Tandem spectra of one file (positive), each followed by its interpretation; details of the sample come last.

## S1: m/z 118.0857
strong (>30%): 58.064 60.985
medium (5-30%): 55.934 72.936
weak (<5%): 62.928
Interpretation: Ion formula C5H12NO2+; adduct and structure open. Class: Carboxylic acids and derivatives. Observed at 10 s.
Assigned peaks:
- m/z 58.064 C3H8N+ (C2H4O2 lost)

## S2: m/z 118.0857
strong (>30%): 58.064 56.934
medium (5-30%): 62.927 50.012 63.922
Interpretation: Ion formula C5H12NO2+; adduct and structure open. Observed at 16 s.
Assigned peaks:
- m/z 58.064 C3H8N+ (C2H4O2 lost)

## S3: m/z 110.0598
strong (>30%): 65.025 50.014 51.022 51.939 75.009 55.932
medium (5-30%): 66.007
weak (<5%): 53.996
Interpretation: Ion C6H8NO+, likely [M+H]+ of C6H7NO; structure open. Observed at 22 s.
Assigned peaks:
- m/z 51.022 C4H3+ (C2H5NO lost)
Possible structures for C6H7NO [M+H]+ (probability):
- N-Phenylhydroxylamine, ONc1ccccc1 44%
- 3-pyridinemethanol, OCc1cccnc1 10%
- not listed 46%

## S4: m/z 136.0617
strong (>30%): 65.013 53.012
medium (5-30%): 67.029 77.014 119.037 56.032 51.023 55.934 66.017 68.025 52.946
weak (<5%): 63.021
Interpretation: Ion formula C5H6N5+; adduct and structure open. Possibly formed in the source. Observed at 28 s.
Assigned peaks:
- m/z 77.014 C4HN2+ (CH5N3 lost)
- m/z 67.029 C3H3N2+ (C2H3N3 lost)
- m/z 65.013 C3HN2+ (C2H5N3 lost)
- m/z 53.012 C2HN2+ (C3H5N3 lost)

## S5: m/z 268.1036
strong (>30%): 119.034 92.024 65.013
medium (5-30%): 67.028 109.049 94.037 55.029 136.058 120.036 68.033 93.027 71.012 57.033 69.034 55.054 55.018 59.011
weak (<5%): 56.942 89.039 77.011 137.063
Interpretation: Tentative: Adenosine (C10H13N5O4, [M+H]+), O1C(CO)C(O)C(O)C1n1cnc2c(N)ncnc21, or a close isomer. Compound class: Purine nucleosides. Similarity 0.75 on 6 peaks. Observed at 29 s.
Assigned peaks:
- m/z 92.024 C4H2N3+
- m/z 71.012 C3H3O2+
- m/z 67.028 C3H3N2+
- m/z 65.013 C3HN2+
- m/z 55.029 C2H3N2+

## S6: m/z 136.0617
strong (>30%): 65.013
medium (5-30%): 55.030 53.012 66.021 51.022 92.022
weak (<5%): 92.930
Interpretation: Ion formula C5H6N5+; adduct and structure open. Class: Imidazopyrimidines. Possibly formed in the source. Observed at 29 s.
Assigned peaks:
- m/z 65.013 C3HN2+ (C2H5N3 lost)
- m/z 55.030 C2H3N2+ (C3H3N3 lost)
- m/z 53.012 C2HN2+ (C3H5N3 lost)

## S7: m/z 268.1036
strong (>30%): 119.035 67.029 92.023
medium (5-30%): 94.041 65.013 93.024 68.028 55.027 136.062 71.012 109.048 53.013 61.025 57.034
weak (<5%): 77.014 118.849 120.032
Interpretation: Level 3: C10H13N5O4 | [M+H]+ | Adenosine or isomer | Nc1ncnc2c1ncn2C1OC(CO)C(O)C1O. Class: Nucleosides, nucleotides, and analogues / Purine nucleosides. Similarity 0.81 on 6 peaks. Observed at 29 s.
Assigned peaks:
- m/z 92.023 C4H2N3+
- m/z 71.012 C3H3O2+
- m/z 67.029 C3H3N2+
- m/z 65.013 C3HN2+

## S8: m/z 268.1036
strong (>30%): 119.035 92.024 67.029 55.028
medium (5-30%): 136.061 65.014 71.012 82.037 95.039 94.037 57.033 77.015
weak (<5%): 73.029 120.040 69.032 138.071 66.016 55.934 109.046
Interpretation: Level 3: C10H13N5O4 | [M+H]+ | Adenosine or isomer | Nc1ncnc2c1ncn2C1OC(CO)C(O)C1O. Belongs to Purine nucleosides. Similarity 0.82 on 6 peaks. Observed at 30 s.
Assigned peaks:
- m/z 92.024 C4H2N3+
- m/z 71.012 C3H3O2+
- m/z 67.029 C3H3N2+
- m/z 65.014 C3HN2+
- m/z 55.028 C2H3N2+

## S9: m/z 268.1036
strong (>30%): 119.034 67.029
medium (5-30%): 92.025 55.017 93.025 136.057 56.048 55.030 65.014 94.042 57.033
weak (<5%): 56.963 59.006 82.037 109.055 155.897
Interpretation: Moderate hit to Adenosine, OCC1OC(n2cnc3c(N)ncnc32)C(O)C1O; C10H13N5O4 as [M+H]+. The formula is firmer than the structure. Compound class: Purine nucleosides. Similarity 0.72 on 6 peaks. Observed at 30 s.
Assigned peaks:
- m/z 92.025 C4H2N3+
- m/z 57.033 C3H5O+
- m/z 55.017 C3H3O+

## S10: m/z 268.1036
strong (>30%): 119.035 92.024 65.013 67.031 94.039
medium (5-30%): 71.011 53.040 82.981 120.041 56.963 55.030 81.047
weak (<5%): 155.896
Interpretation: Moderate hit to Adenosine, Nc1ncnc2c1ncn2C1OC(CO)C(O)C1O; C10H13N5O4 as [M+H]+. The formula is firmer than the structure. Class: Nucleosides, nucleotides, and analogues / Purine nucleosides. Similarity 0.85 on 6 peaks. Observed at 30 s.
Assigned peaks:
- m/z 119.035 C5H3N4+
- m/z 92.024 C4H2N3+
- m/z 65.013 C3HN2+
- m/z 55.030 C2H3N2+

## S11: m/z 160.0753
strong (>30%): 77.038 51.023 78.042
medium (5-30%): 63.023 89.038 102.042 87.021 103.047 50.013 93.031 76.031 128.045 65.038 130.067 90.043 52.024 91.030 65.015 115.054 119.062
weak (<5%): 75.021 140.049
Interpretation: Ion formula C10H10NO+; adduct and structure open. Observed at 32 s.
Assigned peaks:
- m/z 115.054 C9H7+ (CH3NO lost)
- m/z 89.038 C7H5+ (C3H5NO lost)
- m/z 77.038 C6H5+ (C4H5NO lost)
- m/z 65.038 C5H5+ (C5H5NO lost)
- m/z 63.023 C5H3+ (C5H7NO lost)
- m/z 51.023 C4H3+

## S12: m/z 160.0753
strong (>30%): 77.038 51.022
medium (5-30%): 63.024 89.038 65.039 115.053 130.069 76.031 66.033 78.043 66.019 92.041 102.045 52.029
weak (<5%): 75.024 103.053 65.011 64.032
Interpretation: Ion formula C10H10NO+; adduct and structure open. Observed at 33 s.
Assigned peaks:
- m/z 115.053 C9H7+ (CH3NO lost)
- m/z 103.053 C8H7+ (C2H3NO lost)
- m/z 89.038 C7H5+ (C3H5NO lost)
- m/z 77.038 C6H5+ (C4H5NO lost)
- m/z 66.033 C4H4N+ (C6H6O lost)
- m/z 65.039 C5H5+ (C5H5NO lost)
- m/z 63.024 C5H3+ (C5H7NO lost)
- m/z 51.022 C4H3+

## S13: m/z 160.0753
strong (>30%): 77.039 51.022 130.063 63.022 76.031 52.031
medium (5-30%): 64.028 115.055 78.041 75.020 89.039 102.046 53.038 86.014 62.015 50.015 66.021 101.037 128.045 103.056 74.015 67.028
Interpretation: Ion C10H10NO+, likely [M+H]+ of C10H9NO; structure open. Observed at 33 s.
Assigned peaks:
- m/z 130.063 C9H8N+ (CH2O lost)
- m/z 115.055 C9H7+ (CH3NO lost)
- m/z 101.037 C8H5+ (C2H5NO lost)
- m/z 89.039 C7H5+ (C3H5NO lost)
- m/z 77.039 C6H5+ (C4H5NO lost)
- m/z 63.022 C5H3+ (C5H7NO lost)
- m/z 53.038 C4H5+
- m/z 51.022 C4H3+

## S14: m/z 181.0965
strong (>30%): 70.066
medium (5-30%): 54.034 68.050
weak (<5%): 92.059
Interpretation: Ion formula C9H13N2O2+; adduct and structure open. Observed at 35 s.
Assigned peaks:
- m/z 70.066 C4H8N+
- m/z 68.050 C4H6N+
- m/z 54.034 C3H4N+

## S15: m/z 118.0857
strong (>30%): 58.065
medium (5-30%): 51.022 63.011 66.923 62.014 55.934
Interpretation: Ion formula C5H12NO2+; adduct and structure open. Observed at 36 s.
Assigned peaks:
- m/z 58.065 C3H8N+ (C2H4O2 lost)
- m/z 51.022 C4H3+ (CH9NO2 lost)

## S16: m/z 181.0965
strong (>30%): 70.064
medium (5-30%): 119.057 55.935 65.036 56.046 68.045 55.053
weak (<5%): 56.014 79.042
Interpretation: Ion formula C9H13N2O2+; adduct and structure open. Observed at 36 s.
Assigned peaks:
- m/z 70.064 C4H8N+
- m/z 55.053 C4H7+

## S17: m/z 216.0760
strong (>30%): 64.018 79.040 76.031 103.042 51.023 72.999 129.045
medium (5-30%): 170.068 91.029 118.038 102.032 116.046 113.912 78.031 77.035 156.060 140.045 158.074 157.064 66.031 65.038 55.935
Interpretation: Ion C11H10N3O2+, likely [M+H]+ of C11H9N3O2; structure open. Observed at 37 s.
Assigned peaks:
- m/z 140.045 C5H6N3O2+ (C6H4 lost)
- m/z 129.045 C8H5N2+ (C3H5NO2 lost)
- m/z 118.038 C6H4N3+ (C5H6O2 lost)
- m/z 116.046 C3H6N3O2+
- m/z 102.032 C7H4N+
- m/z 91.029 C5H3N2+
- m/z 65.038 C5H5+
- m/z 64.018 C4H2N+
- m/z 51.023 C4H3+
Possible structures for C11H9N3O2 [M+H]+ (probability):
- Pirquinozol, O=c1[nH]c2ccccc2c2cc(CO)nn12 30%
- piroximone, CCC1=NC(=O)N=C1C(=O)c1ccncc1 3%
- not listed 67%

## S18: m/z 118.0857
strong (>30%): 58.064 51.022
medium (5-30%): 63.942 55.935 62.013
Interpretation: Ion formula C5H12NO2+; adduct and structure open. Observed at 37 s.
Assigned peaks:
- m/z 58.064 C3H8N+ (C2H4O2 lost)
- m/z 51.022 C4H3+ (CH9NO2 lost)

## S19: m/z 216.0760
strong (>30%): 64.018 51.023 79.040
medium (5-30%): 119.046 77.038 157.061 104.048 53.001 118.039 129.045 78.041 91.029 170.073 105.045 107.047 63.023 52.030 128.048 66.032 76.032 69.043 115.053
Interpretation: Ion C11H10N3O2+, likely [M+H]+ of C11H9N3O2; structure open. Observed at 37 s.
Assigned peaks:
- m/z 129.045 C8H5N2+ (C3H5NO2 lost)
- m/z 128.048 C9H6N+ (C2H4N2O2 lost)
- m/z 118.039 C6H4N3+ (C5H6O2 lost)
- m/z 115.053 C9H7+
- m/z 105.045 C6H5N2+
- m/z 104.048 C7H6N+
- m/z 91.029 C5H3N2+
- m/z 77.038 C6H5+
- m/z 69.043 C3H5N2+
- m/z 66.032 C4H4N+
- m/z 64.018 C4H2N+
- m/z 63.023 C5H3+
- m/z 53.001 C3HO+
- m/z 51.023 C4H3+

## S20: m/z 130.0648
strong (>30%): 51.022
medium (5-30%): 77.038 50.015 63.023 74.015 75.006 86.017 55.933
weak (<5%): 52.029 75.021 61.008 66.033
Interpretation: Formula C9H7N, ion [M+H]+. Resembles Quinoline (c1ccc2ncccc2c1) but not peak for peak; possibly an isomer. Class: Organoheterocyclic compounds > Quinolines and derivatives. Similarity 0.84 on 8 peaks. Observed at 43 s.
Assigned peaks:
- m/z 77.038 C6H5+ (C3H3N lost)
- m/z 63.023 C5H3+ (C4H5N lost)
- m/z 51.022 C4H3+ (C5H5N lost)

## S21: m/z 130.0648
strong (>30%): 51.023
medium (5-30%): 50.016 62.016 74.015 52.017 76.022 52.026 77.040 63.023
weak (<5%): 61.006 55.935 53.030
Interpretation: C9H7N, [M+H]+: Quinoline or an isomer (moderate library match). c1ccc2ncccc2c1. Belongs to Quinolines and derivatives. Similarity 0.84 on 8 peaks. Observed at 44 s.
Assigned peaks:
- m/z 77.040 C6H5+ (C3H3N lost)
- m/z 63.023 C5H3+ (C4H5N lost)
- m/z 51.023 C4H3+ (C5H5N lost)

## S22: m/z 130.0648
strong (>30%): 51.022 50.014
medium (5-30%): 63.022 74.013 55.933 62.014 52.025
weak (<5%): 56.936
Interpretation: [M+H]+ of Quinoline (C9H7N); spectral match. c1ccc2ncccc2c1. Class: Quinolines and derivatives. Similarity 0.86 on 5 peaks. Observed at 45 s.
Assigned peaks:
- m/z 63.022 C5H3+ (C4H5N lost)
- m/z 51.022 C4H3+ (C5H5N lost)

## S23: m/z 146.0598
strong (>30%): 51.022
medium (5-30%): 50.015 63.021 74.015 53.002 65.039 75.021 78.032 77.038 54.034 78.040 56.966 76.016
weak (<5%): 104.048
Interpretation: Ion formula C9H8NO+; adduct and structure open. Observed at 46 s.
Assigned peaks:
- m/z 77.038 C6H5+ (C3H3NO lost)
- m/z 65.039 C5H5+ (C4H3NO lost)
- m/z 63.021 C5H3+ (C4H5NO lost)
- m/z 54.034 C3H4N+ (C6H4O lost)
- m/z 53.002 C3HO+ (C6H7N lost)
- m/z 51.022 C4H3+ (C5H5NO lost)

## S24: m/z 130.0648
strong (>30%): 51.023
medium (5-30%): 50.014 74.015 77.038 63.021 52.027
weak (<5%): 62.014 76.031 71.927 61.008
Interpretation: [M+H]+, C9H7N, c1ccc2ncccc2c1, Quinoline [level 2]. (Organoheterocyclic compounds / Quinolines and derivatives). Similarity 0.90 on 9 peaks. Observed at 49 s.
Assigned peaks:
- m/z 77.038 C6H5+ phenyl
- m/z 63.021 C5H3+ (C4H5N lost)
- m/z 51.023 C4H3+ (C5H5N lost)

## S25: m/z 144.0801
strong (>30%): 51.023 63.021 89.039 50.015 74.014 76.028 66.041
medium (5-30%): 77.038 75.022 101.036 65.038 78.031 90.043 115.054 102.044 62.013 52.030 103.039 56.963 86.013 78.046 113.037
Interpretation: Ion formula C10H10N+; adduct and structure open. Class: Quinolines and derivatives. Observed at 51 s.
Assigned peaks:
- m/z 115.054 C9H7+ (CH3N lost)
- m/z 113.037 C9H5+ (CH5N lost)
- m/z 89.039 C7H5+ (C3H5N lost)
- m/z 77.038 C6H5+ (C4H5N lost)
- m/z 65.038 C5H5+ (C5H5N lost)
- m/z 63.021 C5H3+ (C5H7N lost)
- m/z 51.023 C4H3+ (C6H7N lost)

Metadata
Source: Antarctic bacteria
Instrument: Agilent QTOF
This injection: medium: IMA
Study: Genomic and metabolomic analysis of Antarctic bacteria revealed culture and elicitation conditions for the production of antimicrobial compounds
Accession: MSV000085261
